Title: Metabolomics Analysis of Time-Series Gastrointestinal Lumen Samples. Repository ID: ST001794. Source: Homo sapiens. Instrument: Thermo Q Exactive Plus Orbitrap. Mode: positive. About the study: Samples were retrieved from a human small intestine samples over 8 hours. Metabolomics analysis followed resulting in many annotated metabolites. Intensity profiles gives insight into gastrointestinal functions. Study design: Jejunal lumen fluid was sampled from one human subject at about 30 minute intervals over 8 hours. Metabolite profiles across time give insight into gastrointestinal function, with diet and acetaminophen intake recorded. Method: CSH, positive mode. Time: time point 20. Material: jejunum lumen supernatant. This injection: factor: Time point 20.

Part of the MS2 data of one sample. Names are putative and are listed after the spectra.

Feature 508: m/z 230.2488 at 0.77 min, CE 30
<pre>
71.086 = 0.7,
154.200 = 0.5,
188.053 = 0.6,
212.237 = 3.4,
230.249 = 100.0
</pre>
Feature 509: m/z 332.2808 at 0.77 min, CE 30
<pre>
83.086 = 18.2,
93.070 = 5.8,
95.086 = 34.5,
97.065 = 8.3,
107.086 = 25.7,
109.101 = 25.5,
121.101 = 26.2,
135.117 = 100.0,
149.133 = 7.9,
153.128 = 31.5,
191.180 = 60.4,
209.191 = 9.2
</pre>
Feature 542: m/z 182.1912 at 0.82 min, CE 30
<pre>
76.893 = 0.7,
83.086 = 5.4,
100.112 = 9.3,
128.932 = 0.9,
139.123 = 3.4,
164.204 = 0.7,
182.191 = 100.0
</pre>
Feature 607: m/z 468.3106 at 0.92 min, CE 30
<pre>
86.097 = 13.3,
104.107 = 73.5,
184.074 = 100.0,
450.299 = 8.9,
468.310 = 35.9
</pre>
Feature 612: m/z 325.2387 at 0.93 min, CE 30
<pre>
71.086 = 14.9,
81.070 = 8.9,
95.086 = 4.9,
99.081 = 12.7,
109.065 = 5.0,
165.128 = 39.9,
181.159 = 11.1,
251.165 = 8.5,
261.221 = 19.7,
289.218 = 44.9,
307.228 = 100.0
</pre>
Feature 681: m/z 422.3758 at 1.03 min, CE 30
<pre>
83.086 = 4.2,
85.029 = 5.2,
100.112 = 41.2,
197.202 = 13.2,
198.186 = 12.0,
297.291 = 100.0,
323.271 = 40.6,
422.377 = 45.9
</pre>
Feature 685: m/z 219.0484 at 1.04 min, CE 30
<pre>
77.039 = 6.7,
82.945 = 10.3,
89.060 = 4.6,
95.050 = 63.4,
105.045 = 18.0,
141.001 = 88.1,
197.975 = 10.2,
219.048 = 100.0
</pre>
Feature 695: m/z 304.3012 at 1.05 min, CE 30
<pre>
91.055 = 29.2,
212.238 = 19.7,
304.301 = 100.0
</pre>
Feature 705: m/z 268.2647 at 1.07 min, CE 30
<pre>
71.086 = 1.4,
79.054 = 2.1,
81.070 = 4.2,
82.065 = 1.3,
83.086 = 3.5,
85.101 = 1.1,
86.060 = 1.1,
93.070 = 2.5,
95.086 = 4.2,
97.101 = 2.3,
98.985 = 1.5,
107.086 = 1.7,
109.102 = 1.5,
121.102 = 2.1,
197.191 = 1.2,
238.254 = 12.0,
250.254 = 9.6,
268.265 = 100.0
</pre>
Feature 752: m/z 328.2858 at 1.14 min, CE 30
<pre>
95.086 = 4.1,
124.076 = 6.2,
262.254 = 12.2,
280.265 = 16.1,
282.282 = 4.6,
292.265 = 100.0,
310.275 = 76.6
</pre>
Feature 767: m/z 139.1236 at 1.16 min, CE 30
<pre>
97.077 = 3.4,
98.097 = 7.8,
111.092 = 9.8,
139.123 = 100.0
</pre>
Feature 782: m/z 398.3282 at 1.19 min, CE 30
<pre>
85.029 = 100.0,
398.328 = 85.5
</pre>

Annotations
508 (230.2488): The ion is C14H32NO+. Estimated probability 0.99.
Annotated peaks: m/z 71.086 C5H11+; m/z 212.237 C14H30N+; m/z 230.249 C14H32NO+ precursor
Structure candidates for C14H31NO [M+H]+, most likely first: 12-(dimethylamino)dodecan-6-ol, CCCCCC(O)CCCCCCN(C)C 0.08; 6-(octylamino)hexan-2-ol, CCCCCCCCNCCCCC(C)O 0.06; not listed 0.86
509 (332.2808): The ion is C18H38NO4+. Estimated probability 0.98.
Annotated peaks: m/z 83.086 C6H11+; m/z 93.070 C7H9+; m/z 95.086 C7H11+; m/z 97.065 C6H9O+; m/z 107.086 C8H11+; m/z 109.101 C8H13+; m/z 121.101 C9H13+; m/z 135.117 C10H15+; m/z 149.133 C11H17+; m/z 153.128 C10H17O+
542 (182.1912): The ion is C12H24N+.
Annotated peaks: m/z 83.086 C6H11+; m/z 100.112 C6H14N+; m/z 182.191 C12H24N+ precursor
607 (468.3106): lysophosphatidylcholine; LPC 14:0; C22H46NO7P; [M+H]+.
Annotated peaks: m/z 86.097 C5H12N+; m/z 104.107 C5H14NO+; m/z 184.074 C5H15NO4P+; m/z 450.299 C22H45NO6P+; m/z 468.310 C22H47NO7P+ precursor
612 (325.2387): Likely formula C19H32O4 ([M+H]+, ion C19H33O4+).
Annotated peaks: m/z 71.086 C5H11+; m/z 81.070 C6H9+; m/z 95.086 C7H11+; m/z 99.081 C6H11O+; m/z 109.065 C7H9O+; m/z 165.128 C11H17O+; m/z 181.159 C12H21O+; m/z 251.165 C15H23O3+; m/z 261.221 C18H29O+; m/z 289.218 C19H29O2+; m/z 307.228 C19H31O3+
681 (422.3758): Likely formula C25H47N3O2 ([M+H]+, ion C25H48N3O2+). Estimated probability 0.98.
Annotated peaks: m/z 83.086 C6H11+; m/z 85.029 C4H5O2+; m/z 100.112 C6H14N+; m/z 197.202 C12H25N2+; m/z 198.186 C12H24NO+; m/z 297.291 C18H37N2O+; m/z 323.271 C19H35N2O2+; m/z 422.377 C25H48N3O2+ precursor
Structure candidates for C25H47N3O2 [M+H]+, most likely first: O=C(CCCCCCCCCCCNC(=O)NC1CCCCC1)NC1CCCCC1 (in silico) 0.23; not listed 0.77
685 (219.0484): The ion is C12H11O2S+. Likely class: Benzene and substituted derivatives.
Annotated peaks: m/z 77.039 C6H5+; m/z 95.050 C6H7O+; m/z 141.001 C6H5O2S+; m/z 219.048 C12H11O2S+ precursor
695 (304.3012): [M]+ of C21H38N: Benzododecinium, CCCCCCCCCCCC[N+](C)(C)Cc1ccccc1, or an isomer much like it. Likely class: Benzene and substituted derivatives.
Annotated peaks: m/z 91.055 C7H7+; m/z 212.238 C14H30N+; m/z 304.301 C21H38N+ precursor
Structure candidates for C21H38N [M]+, most likely first: Benzododecinium, CCCCCCCCCCCC[N+](C)(C)Cc1ccccc1 0.97; not listed 0.03
705 (268.2647): The ion is C17H34NO+.
Annotated peaks: m/z 71.086 C5H11+; m/z 79.054 C6H7+; m/z 81.070 C6H9+; m/z 82.065 C5H8N+; m/z 83.086 C6H11+; m/z 85.101 C6H13+; m/z 86.060 C4H8NO+; m/z 93.070 C7H9+; m/z 95.086 C7H11+; m/z 97.101 C7H13+; m/z 107.086 C8H11+; m/z 109.102 C8H13+; m/z 121.102 C9H13+; m/z 197.191 C13H25O+; m/z 238.254 C16H32N+; m/z 250.254 C17H32N+; m/z 268.265 C17H34NO+ precursor
752 (328.2858): Likely formula C19H37NO3 ([M+H]+, ion C19H38NO3+).
Annotated peaks: m/z 95.086 C7H11+; m/z 124.076 C7H10NO+; m/z 262.254 C18H32N+; m/z 280.265 C18H34NO+; m/z 292.265 C19H34NO+; m/z 310.275 C19H36NO2+
767 (139.1236): The ion is C8H15N2+. Estimated probability 1.00.
Annotated peaks: m/z 97.077 C5H9N2+; m/z 98.097 C6H12N+; m/z 111.092 C6H11N2+; m/z 139.123 C8H15N2+ precursor
782 (398.3282): acylcarnitine; CAR 16:1; C23H43NO4; [M+H]+.
Annotated peaks: m/z 85.029 C4H5O2+; m/z 398.328 C23H44NO4+ precursor
